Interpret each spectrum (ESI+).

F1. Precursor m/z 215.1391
strong (>30%): 215.139 [C10H19N2O3+ precursor] 197.128 [C10H17N2O2+ loss of H2O] 172.133 [C9H18NO2+ loss of HNCO] 154.123 [C9H16NO+ loss of CH3NO2]
medium (5-30%): 187.111 137.097 [C9H13O+ loss of CH6N2O2] 120.062 109.103
weak (<5%): 200.060 173.051 119.089 107.940
Ion C10H19N2O3+, likely [M+H]+ of C10H18N2O3; structure open. Retention time: 2.6 min.
Candidates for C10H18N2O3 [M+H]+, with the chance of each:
- Dethiobiotin, CC1NC(=O)NC1CCCCCC(=O)O 39%
- 2-[1-[(carbamoylamino)methyl]cyclohexyl]acetic acid, NC(=O)NCC1(CC(=O)O)CCCCC1 16%
- something else 45%

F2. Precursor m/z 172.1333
strong (>30%): 172.133 [C9H18NO2+ precursor] 101.061 [C5H9O2+ loss of C4H9N]
medium (5-30%): 162.011 150.022 148.007 113.059 [C6H9O2+ loss of C3H9N]
Composition C9H18NO2+; not identified further. May be an in-source fragment. Retention time: 2.6 min.

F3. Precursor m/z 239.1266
strong (>30%): 163.076 [C10H11O2+ loss of C3H8O2]
medium (5-30%): 164.074 156.076 143.104 105.033 [C7H5O+]
weak (<5%): 172.952
Ion C13H19O4+, likely [M+H]+ of C13H18O4; structure open. Retention time: 4.0 min.
Candidates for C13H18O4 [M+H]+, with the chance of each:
- 1-(2-hydroxypropoxy)propan-2-yl benzoate, CC(O)COCC(C)OC(=O)c1ccccc1 30%
- 3-(3-hydroxypropoxy)propyl benzoate, O=C(OCCCOCCCO)c1ccccc1 12%
- 2-(2-hydroxypropoxy)propyl benzoate, CC(O)COC(C)COC(=O)c1ccccc1 6%
- 1-(1-hydroxypropan-2-yloxy)propan-2-yl benzoate, CC(CO)OCC(C)OC(=O)c1ccccc1 6%
- 2-(1-hydroxypropan-2-yloxy)propyl benzoate, CC(CO)OC(C)COC(=O)c1ccccc1 3%
- something else 43%

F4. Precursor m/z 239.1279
strong (>30%): 163.075 [C10H11O2+ loss of C3H8O2]
medium (5-30%): 205.037 165.084 164.083 156.075 117.090 [C6H13O2+] 109.106 105.035 [C7H5O+]
weak (<5%): 228.132 225.050 155.170 95.076
Ion C13H19O4+, likely [M+H]+ of C13H18O4; structure open. Retention time: 4.1 min.
Candidates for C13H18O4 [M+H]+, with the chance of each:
- 1-(2-hydroxypropoxy)propan-2-yl benzoate, CC(O)COCC(C)OC(=O)c1ccccc1 30%
- 3-(3-hydroxypropoxy)propyl benzoate, O=C(OCCCOCCCO)c1ccccc1 12%
- 2-(2-hydroxypropoxy)propyl benzoate, CC(O)COC(C)COC(=O)c1ccccc1 6%
- 1-(1-hydroxypropan-2-yloxy)propan-2-yl benzoate, CC(CO)OCC(C)OC(=O)c1ccccc1 6%
- 2-(1-hydroxypropan-2-yloxy)propyl benzoate, CC(CO)OC(C)COC(=O)c1ccccc1 3%
- something else 43%

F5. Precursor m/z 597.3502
strong (>30%): 255.232 [C16H31O2+]
medium (5-30%): 325.113 [C12H21O10+] 273.247 256.237 238.227 237.220 [C16H29O+] 219.210 [C16H27+]
weak (<5%): 595.339 309.204 274.246 257.241 181.158 [C12H21O+] 163.061 129.088
Ion C28H53O13+, likely [M+H]+ of C28H52O13; structure open. Retention time: 4.4 min.

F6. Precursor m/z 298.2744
strong (>30%): 298.275 [C18H36NO2+ precursor] 280.265 [C18H34NO+ loss of H2O]
medium (5-30%): 281.270 279.226 278.248 263.233 262.254 [C18H32N+ loss of 2 H2O] 260.245 250.251 [C17H32N+ loss of CH4O2]
weak (<5%): 282.269 257.248 248.239 [C17H30N+ loss of CH6O2] 196.208 109.102
Ion C18H36NO2+, likely [M+H]+ of C18H35NO2; structure open. Retention time: 4.8 min.

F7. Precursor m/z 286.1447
strong (>30%): 286.145 [C17H20NO3+ precursor] 201.054 [C12H9O3+ loss of C5H11N]
medium (5-30%): 268.275 261.240 251.221 244.233 240.253 202.062 171.042 157.196 135.048
weak (<5%): 269.272 194.159 185.093
Composition C17H20NO3+; not identified further. Class: Benzodioxoles. Retention time: 5.0 min.

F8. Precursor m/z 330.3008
strong (>30%): 330.299 [C19H40NO3+ precursor] 294.277 [C19H36NO+ loss of 2 H2O]
medium (5-30%): 313.291 312.288 [C19H38NO2+ loss of H2O] 296.286 295.284 295.258 292.259 276.266 264.267 [C18H34N+ loss of CH6O3] 211.207 [C14H27O+]
weak (<5%): 274.260 97.099 95.086
Ion C19H40NO3+, likely [M+H]+ of C19H39NO3; structure open. Retention time: 5.1 min.

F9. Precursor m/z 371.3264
strong (>30%): 268.264 [C17H34NO+]
medium (5-30%): 371.331 269.266 135.119
weak (<5%): 369.313 369.260 312.274 273.230 270.272 255.130 211.213 195.134 163.108 149.131
Composition C21H43N2O3+; not identified further. Class: Carboxylic acids and derivatives. Retention time: 5.3 min.

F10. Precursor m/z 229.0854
strong (>30%): 229.086 [C14H13O3+ precursor]
medium (5-30%): 151.038 [C8H7O3+ loss of C6H6] 105.033 [C7H5O+]
weak (<5%): 186.944 152.113 152.041
Ion C14H13O3+, likely [M+H]+ of C14H12O3; structure open. Retention time: 5.4 min.
Candidates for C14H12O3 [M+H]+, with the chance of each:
- oxybenzone, COc1ccc(C(=O)c2ccccc2)c(O)c1 32%
- something else 68%

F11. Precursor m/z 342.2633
strong (>30%): 342.268 106.049 [C3H8NO3+]
medium (5-30%): 340.259 326.298 296.271 295.232 281.258 237.223 [C16H29O+] 183.096 138.099 135.113 121.099 93.058 88.039 [C3H6NO2+]
Composition C19H36NO4+; not identified further. Retention time: 5.6 min.

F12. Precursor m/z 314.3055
strong (>30%): 296.296 [C19H38NO+ loss of H2O]
medium (5-30%): 314.308 [C19H40NO2+ precursor] 297.302 278.287 221.193 109.102 [C8H13+] 106.051
weak (<5%): 267.293 266.281 211.205 203.182 197.190 149.059 95.084
Ion C19H40NO2+, likely [M+H]+ of C19H39NO2; structure open. Retention time: 5.8 min.

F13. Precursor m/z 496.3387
strong (>30%): 496.340 [C24H51NO7P+ precursor] 184.074 [C5H15NO4P+]
medium (5-30%): 478.320 185.079 104.105
weak (<5%): 494.309 480.274 479.330 313.284 279.121 237.112 188.121 161.099 141.087
Composition C24H51NO7P+; not identified further. Class: Glycerophospholipids. Retention time: 5.8 min.

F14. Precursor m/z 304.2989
strong (>30%): 304.300 [C21H38N+ precursor]
medium (5-30%): 212.236 [C14H30N+ loss of C7H8] 91.054 [C7H7+]
weak (<5%): 302.300 268.234 267.211 265.174 239.131 213.235 189.044 161.131 155.064 121.101 [C9H13+] 91.035
Composition C21H38N+; not identified further. Class: Benzene and substituted derivatives. Retention time: 5.9 min.

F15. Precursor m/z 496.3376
strong (>30%): 496.343 [C24H51NO7P+ precursor] 236.146 184.071 104.107 [C5H14NO+]
medium (5-30%): 419.277 397.277 381.317 338.288 271.232 262.184 251.163 [C15H23O3+] 246.237 205.143 [C10H21O4+] 188.075
lysophosphatidylcholine; LPC 16:0; C24H50NO7P; [M+H]+. Branching and the place of the chain on the backbone are not determined. Retention time: 5.9 min.

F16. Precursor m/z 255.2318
strong (>30%): 255.234 [C16H31O2+ precursor] 237.223 [C16H29O+ loss of H2O] 219.210 [C16H27+ loss of 2 H2O]
medium (5-30%): 238.231 171.138 [C10H19O2+ loss of C6H12] 153.129 149.131 143.106 [C8H15O2+] 140.115 129.091 [C7H13O2+] 121.101 [C9H13+] 115.076 [C6H11O2+] 109.101 [C8H13+] 93.070 [C7H9+]
Lipid FA 16:1 (C16H30O2, [M+H]+); chains and positions are not fixed. Retention time: 6.0 min.

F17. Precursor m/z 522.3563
strong (>30%): 522.358 [C26H53NO7P+ precursor] 184.074
medium (5-30%): 385.297 185.089 104.106 [C5H14NO+]
weak (<5%): 505.361 504.348 [C26H51NO6P+ loss of H2O] 465.243 207.139 [C13H19O2+] 186.078 121.102 [C9H13+] 113.095 [C7H13O+] 105.111 86.093
Lipid: LPC 18:1 (C26H52NO7P, [M+H]+). Retention time: 6.0 min.

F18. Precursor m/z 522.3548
strong (>30%): 522.352 [C26H53NO7P+ precursor] 385.290 184.072 [C5H15NO4P+]
medium (5-30%): 520.371 504.350 465.257 340.282 [C20H38NO3+] 339.287 [C21H39O3+] 258.112 210.056 207.029 185.079 104.104 86.094
Composition C26H53NO7P+; not identified further. Class: Glycerophospholipids. Retention time: 6.0 min.

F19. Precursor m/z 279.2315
strong (>30%): 279.231 [C18H31O2+ precursor] 261.220 [C18H29O+ loss of H2O]
medium (5-30%): 243.211 [C18H27+ loss of 2 H2O] 219.209 [C16H27+ loss of C2H4O2] 205.084 167.106 [C10H15O2+] 153.091 [C9H13O2+] 149.094 149.021 121.103 107.085 [C8H11+] 95.085 [C7H11+] 93.069 [C7H9+] 91.054 [C7H7+]
Composition C18H31O2+; not identified further. Class: Fatty Acyls. Retention time: 6.3 min.

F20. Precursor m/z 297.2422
strong (>30%): 279.231 [C18H31O2+ loss of H2O]
medium (5-30%): 297.243 [C18H33O3+ precursor] 281.253 280.241 278.218 277.214 239.237 [C16H31O+ loss of C2H2O2] 219.208 197.151 149.127 134.094 113.093 97.102 [C7H13+] 95.085 [C7H11+]
Composition C18H33O3+; not identified further. Retention time: 6.3 min.

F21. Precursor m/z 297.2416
strong (>30%): 297.241 [C18H33O3+ precursor] 279.234 [C18H31O2+ loss of H2O] 251.232 183.138 [C11H19O2+]
medium (5-30%): 280.241 261.223 243.214 209.124 185.143 184.143 181.163 153.122 151.126 125.096 [C8H13O+]
Composition C18H33O3+; not identified further. Retention time: 6.4 min.

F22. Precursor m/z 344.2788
strong (>30%): 344.278 [C19H38NO4+ precursor] 106.051 [C3H8NO3+]
medium (5-30%): 326.268 [C19H36NO3+ loss of H2O] 325.323 324.329 163.074 [C10H11O2+] 117.052 88.037
weak (<5%): 261.202 239.241 239.201 207.215 160.133 85.102
Composition C19H38NO4+; not identified further. Retention time: 6.5 min.

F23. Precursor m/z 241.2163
strong (>30%): 241.217 [C15H29O2+ precursor] 223.206 [C15H27O+ loss of H2O] 205.195 [C15H25+ loss of 2 H2O]
medium (5-30%): 224.210 206.200 167.143 [C11H19O+ loss of C4H10O] 157.124 153.126 149.133 143.107 [C8H15O2+ loss of C7H14] 139.112 [C9H15O+] 135.117 125.097 [C8H13O+] 111.080 [C7H11O+]
Ion C15H29O2+, likely [M+H]+ of C15H28O2; structure open. Retention time: 6.9 min.

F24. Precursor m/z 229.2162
strong (>30%): 229.215 [C14H29O2+ precursor]
medium (5-30%): 103.076 [C5H11O2+] 101.062 89.060
weak (<5%): 211.198 201.151 195.173 [C13H23O+ loss of CH6O] 163.152 149.136 117.087 111.116 [C8H15+] 95.084 [C7H11+] 85.100 [C6H13+] 83.048 [C5H7O+]
Ion C14H29O2+, likely [M+H]+ of C14H28O2; structure open. Retention time: 6.9 min.
Candidates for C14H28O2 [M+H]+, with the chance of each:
- Ethyl dodecanoate, CCCCCCCCCCCC(=O)OCC 22%
- Dodecyl acetate, CCCCCCCCCCCCOC(C)=O 15%
- Methyl tridecanoate, CCCCCCCCCCCCC(=O)OC 12%
- something else 51%

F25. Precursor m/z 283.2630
strong (>30%): 283.264 [C18H35O2+ precursor] 265.255 251.237 [C17H31O+ loss of CH4O] 243.231 [C15H31O2+ loss of C3H4] 237.222 [C16H29O+ loss of C2H6O] 219.208 123.114
medium (5-30%): 268.007 265.182 171.115 151.152 121.100 [C9H13+] 111.118 [C8H15+] 95.085 [C7H11+]
Composition C18H35O2+; not identified further. Retention time: 7.1 min.

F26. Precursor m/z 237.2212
strong (>30%): 237.221 [C16H29O+ precursor]
medium (5-30%): 219.209 [C16H27+ loss of H2O] 135.116 [C10H15+]
weak (<5%): 220.214 177.163 [C13H21+ loss of C3H8O] 153.122 151.150 123.115 121.102 [C9H13+] 101.096 [C6H13O+] 98.104 97.101 [C7H13+] 97.067 85.065 [C5H9O+]
Composition C16H29O+; not identified further. Retention time: 7.1 min.

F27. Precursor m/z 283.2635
strong (>30%): 283.263 [C18H35O2+ precursor] 238.229 237.222 [C16H29O+ loss of C2H6O] 219.211 [C16H27+ loss of C2H8O2]
medium (5-30%): 243.233 [C15H31O2+ loss of C3H4] 235.204 [C16H27O+ loss of C2H8O] 220.217 186.163 177.162 149.133 [C11H17+] 126.138 125.130 121.103 95.087
Composition C18H35O2+; not identified further. Retention time: 7.1 min.

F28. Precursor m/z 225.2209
strong (>30%): 207.210 [C15H27+ loss of H2O] 111.117 [C8H15+] 109.103 95.087 [C7H11+]
medium (5-30%): 208.214 168.030 166.171 151.148 [C11H19+ loss of C4H10O] 137.133 [C10H17+ loss of C5H12O] 123.115 123.081 113.095 [C7H13O+] 110.104 81.070 [C6H9+]
Composition C15H29O+; not identified further. Retention time: 7.2 min.

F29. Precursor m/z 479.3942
strong (>30%): 479.391 [C26H55O7+ precursor] 283.176 [C12H27O7+] 177.112 133.087
medium (5-30%): 329.302 [C20H41O3+] 285.279 [C18H37O2+] 284.183 221.141 195.130 127.147 [C9H19+] 117.090 [C6H13O2+] 89.060
weak (<5%): 286.285 141.164 [C10H21+]
Ion C26H55O7+, likely [M+H]+ of C26H54O7; structure open. Retention time: 7.3 min.
Candidates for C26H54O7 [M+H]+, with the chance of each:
- 3,6,9,12,15,18-Hexaoxadotriacontan-1-ol, CCCCCCCCCCCCCCOCCOCCOCCOCCOCCOCCO 47%
- something else 53%

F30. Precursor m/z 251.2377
strong (>30%): 251.237 [C17H31O+ precursor]
medium (5-30%): 233.228 [C17H29+ loss of H2O] 137.130 109.101 [C8H13+] 97.100 [C7H13+]
weak (<5%): 234.227 163.150 151.148 [C11H19+] 149.129 136.119 124.119 121.101 [C9H13+] 111.077 95.086 [C7H11+]
Composition C17H31O+; not identified further. Retention time: 7.5 min.

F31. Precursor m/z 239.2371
strong (>30%): 239.237 [C16H31O+ precursor] 109.102 [C8H13+] 97.101 [C7H13+] 95.085 [C7H11+]
medium (5-30%): 221.224 151.148 [C11H19+ loss of C5H12O] 127.148 [C9H19+] 125.136 123.117 [C9H15+] 113.131 [C8H17+] 99.116 [C7H15+] 85.103 83.086 [C6H11+] 81.069 [C6H9+]
Composition C16H31O+; not identified further. Class: Fatty Acyls. Retention time: 7.6 min.

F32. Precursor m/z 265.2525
strong (>30%): 265.253 [C18H33O+ precursor]
medium (5-30%): 248.249 247.242 [C18H31+ loss of H2O] 109.101 [C8H13+]
weak (<5%): 205.196 [C15H25+ loss of C3H8O] 191.184 165.163 [C12H21+] 151.148 [C11H19+] 123.117 [C9H15+] 111.114 98.070 97.099 95.085 [C7H11+] 81.068
Composition C18H33O+; not identified further. Retention time: 7.8 min.

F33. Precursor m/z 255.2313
strong (>30%): 255.232 [C16H31O2+ precursor] 209.190 [C14H25O+ loss of C2H6O] 191.178 [C14H23+ loss of C2H8O2]
medium (5-30%): 223.206 [C15H27O+ loss of CH4O] 210.197 185.153 [C11H21O2+ loss of C5H10] 167.143 [C11H19O+ loss of C5H12O] 149.135 135.115 [C10H15+] 109.101 [C8H13+] 97.101 [C7H13+] 97.065 [C6H9O+] 95.085 [C7H11+] 81.071 [C6H9+]
Composition C16H31O2+; not identified further. Retention time: 7.8 min.

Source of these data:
Organism or sample type: Homo sapiens
Mass spectrometer: maXis
Preparation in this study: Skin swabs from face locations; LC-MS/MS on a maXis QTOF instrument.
Run details: time: day 14, 4 hours after use; material: facial skin swab; treatment: Colgate facial cleanser
Data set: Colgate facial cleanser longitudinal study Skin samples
